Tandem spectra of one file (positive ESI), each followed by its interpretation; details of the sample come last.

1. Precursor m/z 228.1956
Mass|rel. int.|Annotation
95.086|100|C7H11+
175.148|65|C13H19+
109.102|64|C8H13+
81.070|44|C6H9+
83.086|36|C6H11+
97.102|28|C7H13+
193.159|24|C13H21O+
133.101|24|
119.086|20|C9H11+
93.070|13|C7H9+
111.081|13|C7H11O+
147.117|12|C11H15+
228.196|11|precursor
151.148|11|C11H19+
107.086|9|C8H11+
137.096|8|
123.117|8|C9H15+
97.065|8|C6H9O+
149.133|8|C11H17+
211.169|8|C13H23O2+
105.070|7|C8H9+
91.055|7|C7H7+
79.055|6|C6H7+
121.101|6|
135.117|6|C10H15+
85.065|5|C5H9O+
111.117|4|C8H15+
123.081|4|
What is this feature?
Composition C13H26NO2+; not identified further. Class: Fatty Acyls. (p = 1.00). Elutes at 553 s.

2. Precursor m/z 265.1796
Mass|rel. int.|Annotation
265.180|100|precursor
247.169|13|C16H23O2+
205.122|11|C13H17O2+
191.107|8|C12H15O2+
159.117|7|
145.101|7|
219.138|6|C14H19O2+
177.127|5|C12H17O+
247.133|5|
119.086|5|C9H11+
233.117|5|
205.159|5|C14H21O+
107.086|5|C8H11+
187.112|5|C13H15O+
173.132|4|C13H17+
233.154|4|C15H21O2+
163.112|4|C11H15O+
187.148|4|C14H19+
219.174|4|C15H23O+
133.101|4|
131.086|4|C10H11+
121.101|4|
149.096|4|
105.070|4|C8H9+
95.086|3|C7H11+
191.143|3|C13H19O+
177.091|3|C11H13O2+
135.080|3|
250.156|3|C15H22O3+•
93.070|3|C7H9+
109.102|3|C8H13+
173.096|3|
201.164|3|C15H21+
135.117|3|C10H15+
81.070|3|C6H9+
109.065|3|C7H9O+
Identity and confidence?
Composition C16H25O3+; not identified further. (p = 1.00). Elutes at 557 s.

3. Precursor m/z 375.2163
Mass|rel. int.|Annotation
375.216|100|precursor
357.206|48|C22H29O4+
107.086|41|C8H11+
297.149|40|C19H21O3+
343.153|38|
315.159|38|C19H23O4+
119.086|35|C9H11+
357.168|33|
343.191|32|C21H27O4+
93.070|32|C7H9+
145.101|31|
315.196|31|C20H27O3+
95.086|30|C7H11+
157.101|30|C12H13+
255.138|30|C17H19O2+
149.096|30|
121.101|29|
297.185|29|C20H25O2+
283.133|27|
133.101|27|
109.065|27|C7H9O+
123.081|26|
269.154|26|C18H21O2+
135.080|26|
213.127|26|C15H17O+
105.070|25|C8H9+
161.096|25|
81.071|23|C6H9+
339.196|23|C22H27O3+
159.117|23|
241.122|23|C16H17O2+
171.117|23|C13H15+
175.112|22|C12H15O+
173.133|22|C13H17+
301.143|21|C18H21O4+
131.085|21|C10H11+
Best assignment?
Composition C22H31O5+; not identified further. (p = 1.00). Elutes at 561 s.

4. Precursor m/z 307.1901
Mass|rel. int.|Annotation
289.180|100|C18H25O3+
307.191|71|precursor
261.185|44|C17H25O2+
229.158|44|C16H21O+
229.123|40|C15H17O2+
247.170|39|C16H23O2+
247.133|39|C15H19O3+
159.117|33|
201.127|33|C14H17O+
257.153|33|
215.143|32|C15H19O+
145.101|32|
275.128|31|
187.112|31|C13H15O+
233.153|31|C15H21O2+
173.096|29|
219.138|28|C14H19O2+
133.101|28|
119.086|27|C9H11+
121.101|27|
173.132|26|
275.164|26|
187.148|26|C14H19+
215.107|26|
107.086|25|C8H11+
191.106|25|C12H15O2+
289.145|24|
123.081|23|
163.112|22|C11H15O+
95.086|22|C7H11+
205.122|22|C13H17O2+
149.096|22|
233.117|22|C14H17O3+
109.102|22|C8H13+
243.174|21|C17H23O+
93.070|19|C7H9+
Identity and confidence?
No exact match. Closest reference: parthenolide, C=C1C(=O)OC2C1CCC(C)=CCCC1(C)OC21 ([M+H]+ 249.1485), shifted by +58.0419 (+C3H6O). Likely C18H26O4, observed as [M+H]+. The link is tentative. Elutes at 562 s.

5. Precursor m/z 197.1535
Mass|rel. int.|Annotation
141.091|100|C8H13O2+
95.086|95|C7H11+
123.081|84|
137.132|53|C10H17+
155.143|44|C10H19O+
197.153|26|precursor
81.070|20|C6H9+
83.086|19|C6H11+
99.081|13|C6H11O+
151.148|13|C11H19+
179.107|13|
109.102|13|C8H13+
137.060|9|
137.096|8|C9H13O+
133.101|7|
123.044|7|
165.055|7|
169.101|6|
107.086|6|C8H11+
135.117|6|C10H15+
93.070|5|C7H9+
95.050|4|C6H7O+
182.109|4|
109.065|4|C7H9O+
169.159|4|C11H21O+
119.086|4|C9H11+
Annotation?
Composition C12H21O2+; not identified further. (p = 1.00). Elutes at 564 s.

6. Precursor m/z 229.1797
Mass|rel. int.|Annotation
155.143|100|C10H19O+
197.154|81|C12H21O2+
141.091|73|C8H13O2+
137.133|45|C10H17+
95.086|39|C7H11+
123.081|38|
169.159|20|C11H21O+
83.086|10|C6H11+
81.070|10|C6H9+
183.117|8|
151.148|7|C11H19+
201.127|6|
211.112|6|
99.081|5|C6H11O+
139.112|4|C9H15O+
127.112|4|C8H15O+
What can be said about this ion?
C13H25O3+; most likely C13H24O3 as [M+H]+. No structure assigned. (p = 0.99). Elutes at 564 s.

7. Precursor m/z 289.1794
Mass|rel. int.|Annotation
289.180|100|precursor
229.123|50|C15H17O2+
271.169|48|C18H23O2+
229.158|40|C16H21O+
243.174|28|C17H23O+
215.143|27|C15H19O+
187.112|26|C13H15O+
215.107|23|C14H15O2+
173.096|23|
159.117|22|
257.117|22|
145.101|21|
201.127|21|C14H17O+
151.075|20|C9H11O2+
231.138|20|C15H19O2+
175.075|20|C11H11O2+
271.133|19|
257.154|19|C17H21O2+
133.101|19|
211.112|19|C15H15O+
119.086|17|C9H11+
183.117|17|C14H15+
171.117|16|C13H15+
95.086|16|C7H11+
173.133|16|C13H17+
185.133|15|C14H17+
121.101|14|
107.086|14|C8H11+
243.138|14|C16H19O2+
169.101|14|C13H13+
187.148|14|C14H19+
105.070|14|C8H9+
157.101|13|C12H13+
211.148|13|C16H19+
201.164|13|C15H21+
131.085|13|C10H11+
What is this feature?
Composition C18H25O3+; not identified further. (p = 1.00). Elutes at 565 s.

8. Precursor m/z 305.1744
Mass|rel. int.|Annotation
305.174|100|precursor
245.154|54|C16H21O2+
287.164|52|C18H23O3+
259.169|40|C17H23O2+
273.148|37|C17H21O3+
227.143|34|C16H19O+
287.200|31|
245.117|31|C15H17O3+
171.117|30|C13H15+
231.138|29|C15H19O2+
185.132|28|C14H17+
213.127|27|C15H17O+
157.101|27|C12H13+
119.086|26|C9H11+
107.086|25|C8H11+
145.101|25|
121.101|24|
159.117|24|
133.101|24|
95.086|23|C7H11+
161.096|23|
135.080|23|
109.102|23|C8H13+
175.112|22|C12H15O+
217.123|22|C14H17O2+
199.112|22|C14H15O+
199.148|22|C15H19+
163.112|21|C11H15O+
109.065|20|C7H9O+
185.096|20|C13H13O+
81.070|20|C6H9+
143.086|20|C11H11+
203.106|20|C13H15O2+
105.070|19|C8H9+
227.107|19|C15H15O2+
255.138|18|C17H19O2+
Identity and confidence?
Composition C18H25O4+; not identified further. (p = 1.00). Elutes at 565 s.

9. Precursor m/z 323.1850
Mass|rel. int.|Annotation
291.159|100|C17H23O4+
231.138|83|C15H19O2+
245.153|81|C16H21O2+
263.164|69|C16H23O3+
95.086|69|C7H11+
107.086|59|C8H11+
133.101|58|
217.122|57|C14H17O2+
203.143|57|C14H19O+
185.132|57|C14H17+
119.086|56|C9H11+
171.117|54|C13H15+
175.112|52|C12H15O+
161.096|50|
203.106|48|C13H15O2+
189.127|48|C13H17O+
121.101|47|
305.211|47|
145.101|47|
123.081|46|
231.102|46|
273.148|46|C17H21O3+
81.070|45|C6H9+
105.070|44|C8H9+
157.101|44|C12H13+
305.174|43|C18H25O4+
147.117|43|C11H15+
109.102|43|C8H13+
259.132|42|C16H19O3+
217.158|41|
149.096|41|
213.127|40|C15H17O+
159.117|39|
277.181|39|C17H25O3+
189.091|39|C12H13O2+
135.080|38|
What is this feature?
Composition C18H27O5+; not identified further. (p = 1.00). Elutes at 569 s.

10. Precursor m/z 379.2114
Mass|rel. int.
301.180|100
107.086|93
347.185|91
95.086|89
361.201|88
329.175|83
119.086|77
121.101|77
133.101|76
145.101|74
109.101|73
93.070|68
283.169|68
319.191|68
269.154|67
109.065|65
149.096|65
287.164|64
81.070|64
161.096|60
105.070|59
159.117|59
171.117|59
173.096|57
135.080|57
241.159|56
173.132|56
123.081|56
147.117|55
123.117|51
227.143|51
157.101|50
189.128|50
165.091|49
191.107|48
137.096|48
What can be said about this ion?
Unassigned. Elutes at 570 s.

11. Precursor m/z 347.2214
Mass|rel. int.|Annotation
347.222|100|precursor
329.211|89|C21H29O3+
315.159|88|
287.164|83|C18H23O3+
329.174|79|
269.154|77|C18H21O2+
107.086|74|C8H11+
119.086|67|C9H11+
255.137|60|
95.086|58|C7H11+
133.101|58|
213.127|57|C15H17O+
149.096|55|
145.101|55|
121.101|55|
157.101|52|C12H13+
109.101|52|C8H13+
301.216|51|C20H29O2+
227.143|51|C16H19O+
301.180|51|C19H25O3+
171.117|48|C13H15+
159.116|48|
161.096|47|
93.070|47|C7H9+
135.080|47|
283.169|46|C19H23O2+
105.070|45|C8H9+
241.122|44|
185.132|44|C14H17+
123.081|44|
315.195|43|C20H27O3+
81.070|43|C6H9+
241.158|42|C17H21O+
109.065|41|C7H9O+
199.112|40|C14H15O+
201.127|39|C14H17O+
Annotation?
Composition C21H31O4+; not identified further. (p = 1.00). Elutes at 572 s.

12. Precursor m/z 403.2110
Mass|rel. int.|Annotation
403.211|100|precursor
233.154|66|C15H21O2+
107.086|39|C8H11+
385.241|38|
95.086|36|C7H11+
133.101|35|
109.101|31|C8H13+
371.185|31|C22H27O5+
119.086|30|C9H11+
145.101|29|
121.101|28|
357.243|27|
123.081|26|
81.070|26|C6H9+
385.194|25|
159.117|25|
93.070|24|C7H9+
171.117|24|C13H15+
105.070|24|C8H9+
149.096|24|
135.080|23|
147.117|22|C11H15+
325.180|22|C21H25O3+
157.101|22|C12H13+
175.111|22|C12H15O+
131.086|21|C10H11+
95.050|21|C6H7O+
161.096|20|
187.112|19|C13H15O+
109.065|19|C7H9O+
173.096|19|
135.117|19|C10H15+
121.065|19|C8H9O+
201.127|19|C14H17O+
343.190|18|C21H27O4+
311.165|18|C20H23O3+
Which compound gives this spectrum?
Composition C23H31O6+; not identified further. (p = 1.00). Elutes at 574 s.

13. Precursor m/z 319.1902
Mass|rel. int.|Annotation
319.190|100|precursor
301.180|64|C19H25O3+
259.170|52|C17H23O2+
273.185|42|C18H25O2+
107.086|38|C8H11+
287.165|37|C18H23O3+
301.217|36|
121.101|35|
145.101|34|
259.133|34|C16H19O3+
171.117|33|C13H15+
133.101|33|
241.158|32|C17H21O+
95.086|32|C7H11+
185.133|31|C14H17+
213.127|31|C15H17O+
245.154|31|C16H21O2+
93.070|30|C7H9+
199.112|30|C14H15O+
119.086|30|C9H11+
109.101|29|C8H13+
157.101|29|C12H13+
159.117|28|
81.070|27|C6H9+
217.122|25|C14H17O2+
199.148|24|C15H19+
105.070|24|C8H9+
241.122|24|C16H17O2+
287.129|24|
189.127|24|C13H17O+
227.143|24|C16H19O+
147.117|23|C11H15+
245.117|23|C15H17O3+
173.133|23|C13H17+
175.112|23|C12H15O+
185.096|23|C13H13O+
What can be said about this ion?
Composition C19H27O4+; not identified further. (p = 1.00). Elutes at 574 s.

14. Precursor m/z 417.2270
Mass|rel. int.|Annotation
417.227|100|precursor
107.086|53|C8H11+
133.101|50|
145.101|47|
95.086|47|C7H11+
109.101|44|C8H13+
121.101|44|
119.086|42|C9H11+
135.081|39|
399.263|39|
149.096|37|
93.070|37|C7H9+
81.070|36|C6H9+
109.065|36|C7H9O+
147.117|35|C11H15+
159.117|34|
161.096|33|
123.081|32|
399.210|31|
105.070|31|C8H9+
157.102|30|C12H13+
173.096|29|
131.085|28|C10H11+
187.111|28|C13H15O+
339.196|28|C22H27O3+
175.112|27|C12H15O+
95.050|27|C6H7O+
171.117|27|C13H15+
123.117|27|C9H15+
137.096|27|C9H13O+
135.117|26|C10H15+
385.204|26|
173.132|26|C13H17+
121.065|25|C8H9O+
147.081|24|C10H11O+
189.127|24|C13H17O+
What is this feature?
Composition C24H33O6+; not identified further. (p = 1.00). Elutes at 575 s.

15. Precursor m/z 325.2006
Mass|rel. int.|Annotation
209.117|100|C12H17O3+
237.112|71|C13H17O4+
307.191|34|C18H27O4+
265.180|25|C16H25O3+
279.196|24|C17H27O3+
293.174|17|C17H25O4+
191.106|12|C12H15O2+
269.138|11|C14H21O5+
163.112|11|C11H15O+
247.169|11|C16H23O2+
251.126|8|
127.075|8|C7H11O2+
181.122|7|C11H17O2+
121.101|7|
95.086|7|C7H11+
149.096|6|
109.102|6|C8H13+
223.131|6|
107.086|6|C8H11+
145.101|5|
275.164|5|C17H23O3+
173.132|5|C13H17+
219.174|5|C15H23O+
173.096|5|
136.967|5|
159.117|5|
93.070|5|C7H9+
119.086|5|C9H11+
177.091|5|C11H13O2+
233.153|4|C15H21O2+
125.096|4|C8H13O+
81.070|4|C6H9+
205.122|4|C13H17O2+
Annotation?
Composition C18H29O5+; not identified further. (p = 0.97). Elutes at 575 s.

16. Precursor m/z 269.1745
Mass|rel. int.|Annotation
195.138|100|C12H19O2+
109.101|20|C8H13+
149.132|15|C11H17+
139.075|14|C8H11O2+
269.175|13|precursor
135.080|13|
151.148|12|C11H19+
137.096|10|C9H13O+
191.143|9|C13H19O+
95.086|9|C7H11+
167.143|9|C11H19O+
193.159|8|C13H21O+
237.148|7|C14H21O3+
107.086|7|C8H11+
125.096|6|C8H13O+
213.111|5|
111.081|4|C7H11O+
173.132|4|C13H17+
Annotation?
C15H25O4+; most likely C15H24O4 as [M+H]+. No structure assigned. (p = 0.91). Elutes at 577 s.

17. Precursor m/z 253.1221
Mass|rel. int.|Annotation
235.112|100|C17H15O+
175.075|88|C11H11O2+
253.122|65|precursor
221.154|13|
207.081|10|C15H11O+
119.086|9|C9H11+
161.096|7|
235.168|7|
179.107|6|
175.148|6|
105.034|6|C7H5O+
193.122|6|
133.101|5|
147.117|5|
95.086|5|C7H11+
161.132|5|
220.088|5|
93.070|5|C7H9+
121.101|4|
107.086|4|C8H11+
109.065|4|C7H9O+
175.109|4|
Annotation?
Composition C17H17O2+; not identified further. (p = 1.00). Elutes at 580 s.

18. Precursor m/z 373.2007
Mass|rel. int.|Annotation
373.200|100|precursor
341.175|35|C21H25O4+
355.190|33|C22H27O4+
313.180|31|C20H25O3+
121.101|27|
119.086|26|C9H11+
107.086|25|C8H11+
105.070|24|C8H9+
95.086|24|C7H11+
355.227|24|
133.101|23|
135.080|22|
145.101|22|
93.070|21|C7H9+
171.117|20|C13H15+
123.081|20|
239.143|19|C17H19O+
109.102|19|C8H13+
173.096|19|
295.170|19|C20H23O2+
161.096|18|
187.112|18|C13H15O+
109.065|18|C7H9O+
149.096|17|
281.154|17|C19H21O2+
253.159|17|C18H21O+
81.070|16|C6H9+
159.117|16|
147.117|16|C11H15+
159.080|16|C11H11O+
197.133|15|C15H17+
137.096|15|C9H13O+
253.123|14|C17H17O2+
183.116|14|C14H15+
157.101|14|C12H13+
313.144|14|C19H21O4+
What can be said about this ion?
Composition C22H29O5+; not identified further. (p = 1.00). Elutes at 581 s.

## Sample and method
Source given for the study: environmental samples
MS platform: Q Exactive
Study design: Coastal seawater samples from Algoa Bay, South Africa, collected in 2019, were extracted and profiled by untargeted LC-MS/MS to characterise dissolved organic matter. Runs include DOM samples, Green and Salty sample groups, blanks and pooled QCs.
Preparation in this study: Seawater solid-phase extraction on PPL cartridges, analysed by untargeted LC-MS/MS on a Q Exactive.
Material: coastal sea water DOM
Extract: PPL solid-phase extraction
Study: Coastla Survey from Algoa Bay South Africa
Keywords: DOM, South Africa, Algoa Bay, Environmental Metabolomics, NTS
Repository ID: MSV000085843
